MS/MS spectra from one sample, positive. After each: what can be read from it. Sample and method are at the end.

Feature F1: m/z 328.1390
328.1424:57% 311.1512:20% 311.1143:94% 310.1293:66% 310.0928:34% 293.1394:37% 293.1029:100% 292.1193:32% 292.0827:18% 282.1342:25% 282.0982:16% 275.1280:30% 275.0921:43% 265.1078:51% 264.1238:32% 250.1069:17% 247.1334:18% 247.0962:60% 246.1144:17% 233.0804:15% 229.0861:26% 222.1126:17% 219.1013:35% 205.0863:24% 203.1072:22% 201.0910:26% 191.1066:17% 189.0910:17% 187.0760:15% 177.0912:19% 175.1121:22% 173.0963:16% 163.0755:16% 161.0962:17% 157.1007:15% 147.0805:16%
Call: Not annotated. tR 3.2 min.

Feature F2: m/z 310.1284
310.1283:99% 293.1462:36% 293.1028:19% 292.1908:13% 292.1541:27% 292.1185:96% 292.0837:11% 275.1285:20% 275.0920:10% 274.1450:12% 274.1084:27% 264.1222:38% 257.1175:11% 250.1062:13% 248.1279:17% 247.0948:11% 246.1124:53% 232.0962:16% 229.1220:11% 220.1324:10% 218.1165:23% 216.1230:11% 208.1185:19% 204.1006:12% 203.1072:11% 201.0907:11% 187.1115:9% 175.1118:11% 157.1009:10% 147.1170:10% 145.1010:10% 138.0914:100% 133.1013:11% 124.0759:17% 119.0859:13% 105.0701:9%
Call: Composition C15H20NO6+; not identified further. tR 4.1 min.
Assigned peaks: 105.0701 C8H9+ | 119.0859 C9H11+ loss of C6H9NO6 | 124.0759 C7H10NO+ loss of C8H10O5 | 138.0914 C8H12NO+ loss of C7H8O5 | 147.1170 C11H15+ loss of C4H5NO6 | 175.1118 C12H15O+ loss of C3H5NO5 | 187.1115 C13H15O+ loss of C2H5NO5 | 201.0907 C13H13O2+ loss of C2H7NO4 | 203.1072 C13H15O2+ loss of C2H5NO4 | 246.1124 C14H16NO3+ loss of CH2O2 + H2O | 248.1279 C14H18NO3+ loss of CH2O3 | 274.1084 C15H16NO4+ loss of 2 H2O | 275.0920 C15H15O5+ loss of H2O + NH3 | 292.1185 C15H18NO5+ loss of H2O | 293.1028 C15H17O6+ loss of NH3 | 310.1283 C15H20NO6+ (precursor)

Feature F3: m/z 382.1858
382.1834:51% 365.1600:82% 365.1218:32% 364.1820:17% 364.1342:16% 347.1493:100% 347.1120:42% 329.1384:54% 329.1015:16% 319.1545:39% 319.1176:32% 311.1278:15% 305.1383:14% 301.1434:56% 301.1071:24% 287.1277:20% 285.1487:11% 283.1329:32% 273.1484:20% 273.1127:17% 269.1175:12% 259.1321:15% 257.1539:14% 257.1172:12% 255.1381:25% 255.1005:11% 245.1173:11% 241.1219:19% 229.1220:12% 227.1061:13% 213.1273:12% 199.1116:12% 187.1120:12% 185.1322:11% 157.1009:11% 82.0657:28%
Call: No annotation. tR 5.0 min.

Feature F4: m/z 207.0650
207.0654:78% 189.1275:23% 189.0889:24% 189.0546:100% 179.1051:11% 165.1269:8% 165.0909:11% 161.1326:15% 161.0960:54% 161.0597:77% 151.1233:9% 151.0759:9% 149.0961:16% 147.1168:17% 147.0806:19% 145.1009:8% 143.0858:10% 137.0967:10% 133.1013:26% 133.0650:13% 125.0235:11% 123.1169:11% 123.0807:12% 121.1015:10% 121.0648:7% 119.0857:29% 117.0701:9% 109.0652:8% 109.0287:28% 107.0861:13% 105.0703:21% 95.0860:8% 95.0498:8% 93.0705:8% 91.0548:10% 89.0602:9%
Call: Composition C11H11O4+; not identified further. tR 5.3 min.
Assigned peaks: 91.0548 C7H7+ loss of C4H4O4 | 93.0705 C7H9+ loss of C4H2O4 | 95.0498 C6H7O+ loss of C5H4O3 | 105.0703 C8H9+ loss of C3H2O4 | 107.0861 C8H11+ loss of C3O4 | 109.0287 C6H5O2+ loss of C5H6O2 | 109.0652 C7H9O+ loss of C4H2O3 | 117.0701 C9H9+ loss of C2H2O4 | 119.0857 C9H11+ loss of C2O4 | 121.0648 C8H9O+ loss of C3H2O3 | 123.0807 C8H11O+ loss of C3O3 | 125.0235 C6H5O3+ loss of C5H6O | 133.0650 C9H9O+ loss of C2H2O3 | 151.0759 C9H11O2+ loss of C2O2 | 161.0597 C10H9O2+ loss of CH2O2 | 189.0546 C11H9O3+ loss of H2O | 207.0654 C11H11O4+ (precursor)

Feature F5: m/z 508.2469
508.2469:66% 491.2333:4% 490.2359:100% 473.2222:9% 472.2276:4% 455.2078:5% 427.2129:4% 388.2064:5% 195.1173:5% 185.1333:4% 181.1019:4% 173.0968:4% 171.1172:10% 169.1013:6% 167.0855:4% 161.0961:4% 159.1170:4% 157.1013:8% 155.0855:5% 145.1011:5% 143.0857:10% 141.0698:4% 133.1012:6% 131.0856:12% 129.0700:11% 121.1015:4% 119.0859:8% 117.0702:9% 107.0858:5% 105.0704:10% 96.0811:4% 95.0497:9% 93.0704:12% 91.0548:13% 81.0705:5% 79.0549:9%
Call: Level 4: C26H30FN7O3 | [M+H]+. tR 7.2 min.
Assigned peaks: 81.0705 C6H9+ | 107.0858 C8H11+ | 117.0702 C9H9+ | 119.0859 C9H11+ | 129.0700 C10H9+ | 131.0856 C10H11+ | 141.0698 C11H9+ | 143.0857 C11H11+ | 155.0855 C12H11+ | 159.1170 C12H15+ | 161.0961 C11H13O+ | 169.1013 C13H13+ | 171.1172 C13H15+ | 195.1173 C15H15+ | 472.2276 C26H27FN7O+ loss of 2 H2O | 490.2359 C26H29FN7O2+ loss of H2O | 508.2469 C26H31FN7O3+ (precursor)

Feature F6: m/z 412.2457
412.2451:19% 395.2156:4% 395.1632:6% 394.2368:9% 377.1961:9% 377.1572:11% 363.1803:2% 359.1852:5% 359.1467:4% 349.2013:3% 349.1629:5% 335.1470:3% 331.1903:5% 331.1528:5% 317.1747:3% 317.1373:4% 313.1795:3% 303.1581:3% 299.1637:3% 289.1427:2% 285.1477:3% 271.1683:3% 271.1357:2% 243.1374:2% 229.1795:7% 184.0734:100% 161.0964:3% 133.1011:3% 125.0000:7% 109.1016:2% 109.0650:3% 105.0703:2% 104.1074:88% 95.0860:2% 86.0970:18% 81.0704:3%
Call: lysophosphatidylcholine; LPC 10:0; C18H38NO7P; [M+H]+. tR 7.5 min.
Assigned peaks: 86.0970 C5H12N+ | 104.1074 C5H14NO+ | 125.0000 C2H6O4P+ | 184.0734 C5H15NO4P+ | 229.1795 C13H25O3+ loss of C5H14NO4P | 394.2368 C18H37NO6P+ loss of H2O | 412.2451 C18H39NO7P+ (precursor)

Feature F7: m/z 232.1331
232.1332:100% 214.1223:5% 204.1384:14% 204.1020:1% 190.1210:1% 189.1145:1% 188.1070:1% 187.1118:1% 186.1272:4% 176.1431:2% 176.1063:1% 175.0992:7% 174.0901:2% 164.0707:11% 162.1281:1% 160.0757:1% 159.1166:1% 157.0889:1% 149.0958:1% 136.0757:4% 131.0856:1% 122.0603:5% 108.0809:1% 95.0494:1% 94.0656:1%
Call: Composition C14H18NO2+; not identified further. tR 8.0 min.
Assigned peaks: 94.0656 C6H8N+ loss of C8H10O2 | 95.0494 C6H7O+ loss of C8H11NO | 108.0809 C7H10N+ loss of C7H8O2 | 122.0603 C7H8NO+ loss of C7H10O | 131.0856 C10H11+ loss of C4H7NO2 | 136.0757 C8H10NO+ loss of C6H8O | 159.1166 C12H15+ loss of C2H3NO2 | 160.0757 C10H10NO+ loss of C4H8O | 162.1281 C11H16N+ loss of C3H2O2 | 164.0707 C9H10NO2+ loss of C5H8 | 175.0992 C11H13NO+• | 176.1431 C12H18N+ loss of C2O2 | 187.1118 C13H15O+ loss of CH3NO | 188.1070 C12H14NO+ loss of C2H4O | 204.1020 C12H14NO2+ loss of C2H4 | 204.1384 C13H18NO+ loss of CO | 214.1223 C14H16NO+ loss of H2O | 232.1332 C14H18NO2+ (precursor)

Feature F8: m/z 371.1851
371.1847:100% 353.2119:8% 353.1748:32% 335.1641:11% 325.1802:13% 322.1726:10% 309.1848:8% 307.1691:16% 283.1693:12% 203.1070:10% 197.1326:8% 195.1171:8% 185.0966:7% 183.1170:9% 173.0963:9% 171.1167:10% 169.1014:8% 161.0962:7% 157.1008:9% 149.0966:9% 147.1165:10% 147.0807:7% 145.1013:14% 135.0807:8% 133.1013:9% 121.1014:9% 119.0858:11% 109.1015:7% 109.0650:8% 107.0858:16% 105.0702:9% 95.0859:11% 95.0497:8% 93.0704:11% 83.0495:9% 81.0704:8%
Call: Composition C22H27O5+; not identified further. tR 8.2 min.
Assigned peaks: 81.0704 C6H9+ | 83.0495 C5H7O+ | 93.0704 C7H9+ | 95.0497 C6H7O+ | 95.0859 C7H11+ | 105.0702 C8H9+ | 107.0858 C8H11+ | 109.0650 C7H9O+ | 109.1015 C8H13+ | 119.0858 C9H11+ | 121.1014 C9H13+ | 135.0807 C9H11O+ | 147.0807 C10H11O+ | 147.1165 C11H15+ | 149.0966 C10H13O+ | 161.0962 C11H13O+ | 169.1014 C13H13+ | 171.1167 C13H15+ | 173.0963 C12H13O+ loss of C10H14O4 | 183.1170 C14H15+ loss of C8H12O5 | 185.0966 C13H13O+ loss of C9H14O4 | 195.1171 C15H15+ loss of C7H12O5 | 197.1326 C15H17+ loss of C7H10O5 | 203.1070 C13H15O2+ loss of C9H12O3 | 283.1693 C19H23O2+ loss of C3H4O3 | 309.1848 C21H25O2+ loss of CH2O3 | 325.1802 C21H25O3+ loss of CH2O2 | 335.1641 C22H23O3+ loss of 2 H2O | 353.1748 C22H25O4+ loss of H2O | 371.1847 C22H27O5+ (precursor)

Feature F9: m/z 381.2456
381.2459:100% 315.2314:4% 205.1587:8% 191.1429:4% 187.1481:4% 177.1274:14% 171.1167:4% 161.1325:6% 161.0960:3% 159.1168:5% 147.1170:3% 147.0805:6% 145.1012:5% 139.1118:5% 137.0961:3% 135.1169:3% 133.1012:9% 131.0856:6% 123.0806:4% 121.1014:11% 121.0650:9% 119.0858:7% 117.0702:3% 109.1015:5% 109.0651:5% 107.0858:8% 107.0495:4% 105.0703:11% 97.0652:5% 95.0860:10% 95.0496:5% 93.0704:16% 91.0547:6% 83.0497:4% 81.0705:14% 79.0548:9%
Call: Formula only (level 4): ion C22H37O3S+; adduct uncertain. tR 8.2 min.
Assigned peaks: 79.0548 C6H7+ | 81.0705 C6H9+ | 83.0497 C5H7O+ | 91.0547 C7H7+ | 93.0704 C7H9+ | 95.0496 C6H7O+ | 95.0860 C7H11+ | 97.0652 C6H9O+ | 105.0703 C8H9+ | 107.0495 C7H7O+ | 107.0858 C8H11+ | 109.0651 C7H9O+ | 109.1015 C8H13+ | 117.0702 C9H9+ | 119.0858 C9H11+ | 121.0650 C8H9O+ | 121.1014 C9H13+ | 123.0806 C8H11O+ | 131.0856 C10H11+ | 135.1169 C10H15+ | 137.0961 C9H13O+ | 139.1118 C9H15O+ | 147.0805 C10H11O+ | 147.1170 C11H15+ | 159.1168 C12H15+ | 161.0960 C11H13O+ | 161.1325 C12H17+ | 171.1167 C13H15+ | 177.1274 C12H17O+ | 187.1481 C14H19+ loss of C8H18O3S | 191.1429 C13H19O+ loss of C9H18O2S | 205.1587 C14H21O+ loss of C8H16O2S | 381.2459 C22H37O3S+ (precursor)

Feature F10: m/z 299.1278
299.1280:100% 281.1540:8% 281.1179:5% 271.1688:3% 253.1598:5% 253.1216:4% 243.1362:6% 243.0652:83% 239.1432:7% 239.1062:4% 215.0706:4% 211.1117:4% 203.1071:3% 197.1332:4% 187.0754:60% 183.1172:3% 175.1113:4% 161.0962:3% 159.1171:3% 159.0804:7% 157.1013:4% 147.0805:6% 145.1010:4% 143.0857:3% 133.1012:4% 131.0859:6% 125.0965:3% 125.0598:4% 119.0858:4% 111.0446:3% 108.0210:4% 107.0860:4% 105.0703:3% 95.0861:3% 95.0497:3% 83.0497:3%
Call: Composition C18H19O4+; not identified further. tR 8.4 min.
Assigned peaks: 107.0860 C8H11+ loss of C10H8O4 | 119.0858 C9H11+ loss of C9H8O4 | 125.0598 C7H9O2+ loss of C11H10O2 | 131.0859 C10H11+ loss of C8H8O4 | 147.0805 C10H11O+ loss of C8H8O3 | 159.0804 C11H11O+ loss of C7H8O3 | 175.1113 C12H15O+ loss of C6H4O3 | 187.0754 C12H11O2+ loss of C6H8O2 | 197.1332 C15H17+ loss of C3H2O4 | 211.1117 C15H15O+ loss of C3H4O3 | 215.0706 C13H11O3+ loss of C5H8O | 243.0652 C14H11O4+ loss of C4H8 | 281.1179 C18H17O3+ loss of H2O | 299.1280 C18H19O4+ (precursor)

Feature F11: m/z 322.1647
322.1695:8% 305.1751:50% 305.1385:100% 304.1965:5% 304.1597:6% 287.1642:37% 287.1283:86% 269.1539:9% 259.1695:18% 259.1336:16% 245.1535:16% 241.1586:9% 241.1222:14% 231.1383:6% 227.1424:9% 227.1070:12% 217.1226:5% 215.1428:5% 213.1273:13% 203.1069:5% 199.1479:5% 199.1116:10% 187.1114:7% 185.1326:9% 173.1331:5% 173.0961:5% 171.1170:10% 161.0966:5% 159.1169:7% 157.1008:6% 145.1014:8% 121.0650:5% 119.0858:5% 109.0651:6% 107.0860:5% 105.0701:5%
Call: Ion C17H24NO5+, likely [M+NH4]+ of C17H20O5; structure open. tR 8.4 min.
Assigned peaks: 105.0701 C8H9+ | 107.0860 C8H11+ | 109.0651 C7H9O+ | 119.0858 C9H11+ | 121.0650 C8H9O+ | 159.1169 C12H15+ loss of C5H9NO5 | 161.0966 C11H13O+ loss of C6H11NO4 | 171.1170 C13H15+ loss of C4H9NO5 | 173.0961 C12H13O+ loss of C5H11NO4 | 173.1331 C13H17+ loss of C4H7NO5 | 185.1326 C14H17+ loss of C3H7NO5 | 187.1114 C13H15O+ loss of C4H9NO4 | 199.1116 C14H15O+ loss of C3H9NO4 | 199.1479 C15H19+ loss of C2H5NO5 | 203.1069 C13H15O2+ loss of C4H9NO3 | 213.1273 C15H17O+ loss of C2H7NO4 | 215.1428 C15H19O+ loss of C2H5NO4 | 217.1226 C14H17O2+ loss of C3H7NO3 | 227.1070 C15H15O2+ loss of C2H9NO3 | 231.1383 C15H19O2+ loss of C2H5NO3 | 241.1222 C16H17O2+ loss of CH7NO3 | 245.1535 C16H21O2+ loss of CH3NO3 | 259.1336 C16H19O3+ loss of CH5NO2 | 287.1283 C17H19O4+ loss of H2O + NH3 | 305.1385 C17H21O5+ loss of NH3 | 322.1695 C17H24NO5+ (precursor)

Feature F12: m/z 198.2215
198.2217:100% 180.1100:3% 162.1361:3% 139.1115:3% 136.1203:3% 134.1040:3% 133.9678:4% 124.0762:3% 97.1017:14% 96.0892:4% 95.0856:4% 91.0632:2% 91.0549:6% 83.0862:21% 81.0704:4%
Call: Composition C13H28N+; not identified further. tR 8.6 min.
Assigned peaks: 81.0704 C6H9+ loss of C7H19N | 83.0862 C6H11+ loss of C7H17N | 95.0856 C7H11+ loss of C6H17N | 97.1017 C7H13+ loss of C6H15N | 198.2217 C13H28N+ (precursor)

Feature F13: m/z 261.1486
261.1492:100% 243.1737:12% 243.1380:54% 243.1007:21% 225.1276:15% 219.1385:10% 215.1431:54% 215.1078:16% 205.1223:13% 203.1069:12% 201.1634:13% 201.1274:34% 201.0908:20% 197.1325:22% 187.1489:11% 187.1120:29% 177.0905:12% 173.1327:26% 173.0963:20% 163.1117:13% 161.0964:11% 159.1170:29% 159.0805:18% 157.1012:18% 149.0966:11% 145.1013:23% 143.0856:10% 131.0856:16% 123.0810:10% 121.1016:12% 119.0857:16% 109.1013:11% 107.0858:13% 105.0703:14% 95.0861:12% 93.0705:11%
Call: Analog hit: artemisinin | CC1CCC2C(C)C(=O)OC3OC4(C)CCC1C32OO4 | [M+H-2H2O]+ | delta +14.0157 | +CH2. (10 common, 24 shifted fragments) That gives C16H21O3+. The scaffold is a hypothesis. tR 8.7 min.
Assigned peaks: 93.0705 C7H9+ loss of C9H12O3 | 95.0861 C7H11+ loss of C9H10O3 | 105.0703 C8H9+ loss of C8H12O3 | 107.0858 C8H11+ loss of C8H10O3 | 109.1013 C8H13+ loss of C8H8O3 | 119.0857 C9H11+ loss of C7H10O3 | 121.1016 C9H13+ loss of C7H8O3 | 123.0810 C8H11O+ loss of C8H10O2 | 131.0856 C10H11+ loss of C6H10O3 | 143.0856 C11H11+ loss of C5H10O3 | 149.0966 C10H13O+ loss of C6H8O2 | 159.0805 C11H11O+ loss of C5H10O2 | 159.1170 C12H15+ loss of C4H6O3 | 161.0964 C11H13O+ loss of C5H8O2 | 163.1117 C11H15O+ loss of C5H6O2 | 173.0963 C12H13O+ loss of C4H8O2 | 173.1327 C13H17+ loss of C3H4O3 | 187.1120 C13H15O+ loss of C3H6O2 | 187.1489 C14H19+ loss of C2H2O3 | 197.1325 C15H17+ loss of CH2O2 + H2O | 201.1274 C14H17O+ loss of C2H4O2 | 203.1069 C13H15O2+ loss of C3H6O | 205.1223 C13H17O2+ loss of C3H4O | 215.1431 C15H19O+ loss of CH2O2 | 219.1385 C14H19O2+ loss of C2H2O | 225.1276 C16H17O+ loss of 2 H2O | 243.1380 C16H19O2+ loss of H2O | 261.1492 C16H21O3+ (precursor)

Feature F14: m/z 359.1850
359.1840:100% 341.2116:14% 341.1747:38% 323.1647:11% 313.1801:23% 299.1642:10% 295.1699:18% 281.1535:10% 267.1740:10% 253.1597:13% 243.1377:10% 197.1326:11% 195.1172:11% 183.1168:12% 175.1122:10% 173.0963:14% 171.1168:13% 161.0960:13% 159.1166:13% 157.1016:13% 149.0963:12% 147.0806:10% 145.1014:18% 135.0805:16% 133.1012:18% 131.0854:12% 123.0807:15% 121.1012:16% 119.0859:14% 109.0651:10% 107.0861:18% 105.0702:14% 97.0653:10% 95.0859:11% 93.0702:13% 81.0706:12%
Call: Unknown. tR 8.7 min.

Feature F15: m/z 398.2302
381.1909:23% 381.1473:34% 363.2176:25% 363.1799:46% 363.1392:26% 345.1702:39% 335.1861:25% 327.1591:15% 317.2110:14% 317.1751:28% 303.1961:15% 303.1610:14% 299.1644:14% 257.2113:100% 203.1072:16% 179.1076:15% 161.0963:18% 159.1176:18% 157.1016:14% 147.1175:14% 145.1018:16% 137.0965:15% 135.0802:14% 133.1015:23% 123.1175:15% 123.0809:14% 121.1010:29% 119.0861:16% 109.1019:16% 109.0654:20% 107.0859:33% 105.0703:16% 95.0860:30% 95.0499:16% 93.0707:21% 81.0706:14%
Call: Level 3: LPE 12:0 | C17H36NO7P | [M+H]+. tR 8.8 min.
Assigned peaks: 81.0706 C6H9+ | 93.0707 C7H9+ | 95.0499 C6H7O+ | 95.0860 C7H11+ | 105.0703 C8H9+ | 107.0859 C8H11+ | 109.0654 C7H9O+ | 109.1019 C8H13+ | 119.0861 C9H11+ | 121.1010 C9H13+ | 123.0809 C8H11O+ | 123.1175 C9H15+ | 135.0802 C9H11O+ | 137.0965 C9H13O+ | 147.1175 C11H15+ | 159.1176 C12H15+ | 161.0963 C11H13O+ | 179.1076 C11H15O2+ | 203.1072 C13H15O2+ loss of C4H22NO5P | 257.2113 C15H29O3+ loss of C2H8NO4P | 299.1644 C15H26NO3P+•

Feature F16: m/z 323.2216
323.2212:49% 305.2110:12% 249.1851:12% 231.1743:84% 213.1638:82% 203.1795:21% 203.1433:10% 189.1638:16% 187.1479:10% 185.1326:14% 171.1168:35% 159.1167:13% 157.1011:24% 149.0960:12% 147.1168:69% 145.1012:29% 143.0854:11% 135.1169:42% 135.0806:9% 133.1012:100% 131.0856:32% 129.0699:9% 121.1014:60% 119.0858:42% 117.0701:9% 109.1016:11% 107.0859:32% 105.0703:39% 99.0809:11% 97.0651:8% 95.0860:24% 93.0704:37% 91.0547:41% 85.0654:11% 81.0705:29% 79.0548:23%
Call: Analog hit: Dihydrotestosterone | CC12CCC3C(CCC4CC(=O)CCC43C)C1CCC2O | [M+H]+ | delta +31.9898 | +O2. 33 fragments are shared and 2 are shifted. Ion C19H31O4+, neutral C19H30O4. The link is tentative. tR 9.2 min.
Assigned peaks: 79.0548 C6H7+ | 81.0705 C6H9+ | 85.0654 C5H9O+ | 91.0547 C7H7+ | 93.0704 C7H9+ | 95.0860 C7H11+ | 97.0651 C6H9O+ | 99.0809 C6H11O+ | 105.0703 C8H9+ | 107.0859 C8H11+ | 109.1016 C8H13+ | 117.0701 C9H9+ | 119.0858 C9H11+ | 121.1014 C9H13+ | 129.0699 C10H9+ loss of C9H22O4 | 131.0856 C10H11+ loss of C9H20O4 | 135.1169 C10H15+ loss of C9H16O4 | 143.0854 C11H11+ loss of C8H20O4 | 147.1168 C11H15+ loss of C8H16O4 | 159.1167 C12H15+ loss of C7H16O4 | 171.1168 C13H15+ loss of C6H16O4 | 187.1479 C14H19+ loss of C5H12O4 | 189.1638 C14H21+ loss of C5H10O4 | 203.1795 C15H23+ loss of C4H8O4 | 213.1638 C16H21+ loss of C3H10O4 | 305.2110 C19H29O3+ loss of H2O | 323.2212 C19H31O4+ (precursor)

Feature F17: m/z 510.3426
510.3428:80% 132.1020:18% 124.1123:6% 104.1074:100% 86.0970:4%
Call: Composition C28H48NO7+; not identified further. tR 9.7 min.
Assigned peaks: 104.1074 C5H14NO+ | 124.1123 C8H14N+ | 132.1020 C6H14NO2+ | 510.3428 C28H48NO7+ (precursor)

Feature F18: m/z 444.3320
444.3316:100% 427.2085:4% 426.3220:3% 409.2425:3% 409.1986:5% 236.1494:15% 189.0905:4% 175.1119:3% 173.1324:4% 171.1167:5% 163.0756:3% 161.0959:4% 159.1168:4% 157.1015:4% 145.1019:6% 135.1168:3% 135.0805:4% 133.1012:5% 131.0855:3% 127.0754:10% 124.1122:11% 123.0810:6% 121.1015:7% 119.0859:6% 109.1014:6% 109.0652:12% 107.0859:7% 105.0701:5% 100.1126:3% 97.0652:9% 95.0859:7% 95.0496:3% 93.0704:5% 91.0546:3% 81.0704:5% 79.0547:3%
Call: [M+H]+ of LDGTS 14:1, C24H45NO6 (rule-based lipid annotation). The chain is known only by its carbons and double bonds. tR 9.7 min.
Assigned peaks: 79.0547 C6H7+ | 81.0704 C6H9+ | 91.0546 C7H7+ | 93.0704 C7H9+ | 95.0496 C6H7O+ | 95.0859 C7H11+ | 97.0652 C6H9O+ | 100.1126 C6H14N+ | 105.0701 C8H9+ | 107.0859 C8H11+ | 109.0652 C7H9O+ | 109.1014 C8H13+ | 119.0859 C9H11+ | 121.1015 C9H13+ | 123.0810 C8H11O+ | 124.1122 C8H14N+ | 127.0754 C7H11O2+ | 131.0855 C10H11+ | 135.0805 C9H11O+ | 135.1168 C10H15+ | 159.1168 C12H15+ | 161.0959 C11H13O+ | 163.0756 C10H11O2+ | 171.1167 C13H15+ | 173.1324 C13H17+ | 175.1119 C12H15O+ | 189.0905 C12H13O2+ | 236.1494 C10H22NO5+ | 426.3220 C24H44NO5+ loss of H2O | 444.3316 C24H46NO6+ (precursor)

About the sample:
Source given for the study: environmental samples
Mass spectrometer: Q Exactive
Study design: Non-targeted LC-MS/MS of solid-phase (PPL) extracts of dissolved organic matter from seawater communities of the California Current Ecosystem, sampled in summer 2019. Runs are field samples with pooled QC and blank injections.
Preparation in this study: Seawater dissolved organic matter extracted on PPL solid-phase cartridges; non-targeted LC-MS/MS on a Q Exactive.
Extract: PPL solid-phase extraction
Setting: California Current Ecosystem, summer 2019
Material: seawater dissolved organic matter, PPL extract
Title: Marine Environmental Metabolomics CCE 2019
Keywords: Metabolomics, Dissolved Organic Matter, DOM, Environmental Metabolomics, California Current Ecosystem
